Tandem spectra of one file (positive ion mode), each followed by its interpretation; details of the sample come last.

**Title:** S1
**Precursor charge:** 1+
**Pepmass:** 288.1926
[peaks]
(70.065, 5) C4H8N+
(72.081, 40) C4H10N+
(84.081, 9) C5H10N+
(86.096, 42) C5H12N+
(91.054, 3)
(110.071, 11) C5H8N3+
(116.070, 3)
(118.086, 5) C5H12NO2+
(120.082, 10)
(129.103, 100) C6H13N2O+
(130.064, 8) C9H8N+
(130.087, 11) C6H12NO2+
(130.104, 9)
(131.089, 4)
(132.104, 8)
(143.119, 31) C7H15N2O+
(156.080, 3)
(157.075, 3)
(157.098, 5) C7H13N2O2+
(159.093, 4)
(168.080, 5)
(175.118, 4)
(186.092, 25)
(187.098, 8)
(201.124, 3)
(242.177, 4)
(243.121, 3)
(286.143, 10)
Result: Ion C13H26N3O4+, likely [M+H]+ of C13H25N3O4; structure open. RT 3.1 min.
Possible structures for C13H25N3O4 [M+H]+ (probability): Gly-Ile-Val, CCC(C)C(NC(=O)CN)C(=O)NC(C(=O)O)C(C)C: 7%; Gly-Val-Ile, CCC(C)C(NC(=O)C(NC(=O)CN)C(C)C)C(=O)O: 6%; none of these: 87%

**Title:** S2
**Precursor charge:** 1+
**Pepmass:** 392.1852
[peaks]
(70.065, 20) C4H8N+
(84.044, 26) C4H6NO+
(84.080, 23) C5H10N+
(86.097, 100) C5H12N+
(102.055, 31) C4H8NO2+
(104.053, 14) C4H10NS+
(110.072, 21) C5H8N3+
(116.073, 15)
(120.081, 65)
(129.103, 26) C6H13N2O+
(130.087, 16) C6H12NO2+
(133.031, 15) C5H9O2S+
(136.076, 47) C8H10NO+
(141.065, 11) C6H9N2O2+
(150.059, 57) C5H12NO2S+
(159.091, 14) C10H11N2+
(167.081, 48) C8H11N2O2+
(187.142, 11)
(197.131, 20)
(201.120, 10)
(209.094, 10)
(213.087, 32) C9H13N2O4+
(214.103, 10)
(215.140, 54) C10H19N2O3+
(235.115, 10) C14H19OS+
(244.092, 15)
(261.091, 39) C10H17N2O4S+
(266.176, 12) C15H24NO3+
Result: Ion C16H30N3O6S+, likely [M+H]+ of C16H29N3O6S; structure open. RT 3.2 min.

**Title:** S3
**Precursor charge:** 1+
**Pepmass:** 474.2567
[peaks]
(72.082, 14)
(84.046, 15)
(86.097, 100) C5H12N+
(102.055, 38) C4H8NO2+
(110.070, 19)
(120.081, 26)
(129.104, 17)
(130.086, 15)
(136.076, 29) C8H10NO+
(171.080, 21) C10H9N3+•
(181.059, 21)
(183.113, 17) C9H15N2O2+
(185.057, 17) C7H9N2O4+
(185.094, 22) C11H11N3+•
(187.109, 14) C8H15N2O3+
(187.145, 37) C9H19N2O2+
(199.074, 37) C11H9N3O+•
(201.125, 36)
(215.139, 49)
(216.099, 79) C8H14N3O4+
(217.084, 37)
(217.108, 14)
(226.083, 21) C9H12N3O4+
(229.119, 19) C10H17N2O4+
(231.170, 17) C11H23N2O3+
(243.133, 33) C9H17N5O3+•
(244.093, 67) C9H14N3O5+
(245.079, 37)
Result: Ion C20H36N5O8+, likely [M+H]+ of C20H35N5O8; structure open. RT 3.2 min.
Possible structures for C20H35N5O8 [M+H]+ (probability): CC(C)CC(NC(=O)C(CCC(=O)O)NC(=O)C(N)CC(N)=O)C(=O)NC(C(=O)O)C(C)C (in silico): 7%; CCC(C)C(NC(=O)C(CCC(=O)O)NC(=O)C(N)CC(N)=O)C(=O)NC(C(=O)O)C(C)C (in silico): 4%; none of these: 89%

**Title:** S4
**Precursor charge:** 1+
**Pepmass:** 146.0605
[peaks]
(77.039, 5) C6H5+
(91.054, 8) C7H7+
(97.008, 5)
(101.039, 7) C8H5+
(103.045, 3)
(105.046, 5)
(117.057, 11) C8H7N+•
(118.065, 9) C8H8N+
(122.021, 5)
(128.049, 100) C9H6N+
(129.052, 28)
(130.041, 6)
(130.064, 5)
(132.045, 8) C8H6NO+
(146.061, 32) precursor
Result: Ion formula C9H8NO+; adduct and structure open. May be an in-source fragment. RT 3.3 min.

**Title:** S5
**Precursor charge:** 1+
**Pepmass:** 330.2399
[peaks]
(69.071, 6)
(70.066, 11) C4H8N+
(72.081, 90) C4H10N+
(73.081, 7)
(84.081, 9) C5H10N+
(86.096, 82) C5H12N+
(91.054, 6) C7H7+
(110.071, 30) C5H8N3+
(112.112, 6) C7H14N+
(116.070, 8) C5H10NO2+
(120.081, 30)
(128.108, 15) C7H14NO+
(130.068, 7)
(130.086, 8) C6H12NO2+
(132.103, 9) C6H14NO2+
(136.076, 13) C8H10NO+
(141.066, 10) C6H9N2O2+
(147.113, 8) C6H15N2O2+
(166.063, 6)
(171.150, 100) C9H19N2O+
(172.153, 6)
(173.128, 75) C8H17N2O2+
(185.165, 17) C10H21N2O+
(199.143, 13)
(201.127, 6) C14H17O+
(215.138, 6)
(231.171, 19) C11H23N2O3+
(296.165, 6)
Result: Ion C16H32N3O4+, likely [M+H]+ of C16H31N3O4; structure open. RT 3.4 min.
Possible structures for C16H31N3O4 [M+H]+ (probability): Val-Val-Ile, CCC(C)C(NC(=O)C(NC(=O)C(N)C(C)C)C(C)C)C(=O)O: 30%; Val-Val-Leu, CC(C)CC(NC(=O)C(NC(=O)C(N)C(C)C)C(C)C)C(=O)O: 9%; none of these: 61%

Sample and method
Organism or sample type: Mus musculus
Instrument: maXis
Preparation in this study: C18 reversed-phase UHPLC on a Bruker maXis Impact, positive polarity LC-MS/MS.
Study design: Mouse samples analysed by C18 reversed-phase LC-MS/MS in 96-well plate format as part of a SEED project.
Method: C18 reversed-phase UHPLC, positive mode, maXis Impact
Study: SEED - select analysis files
Tags: SEED
Repository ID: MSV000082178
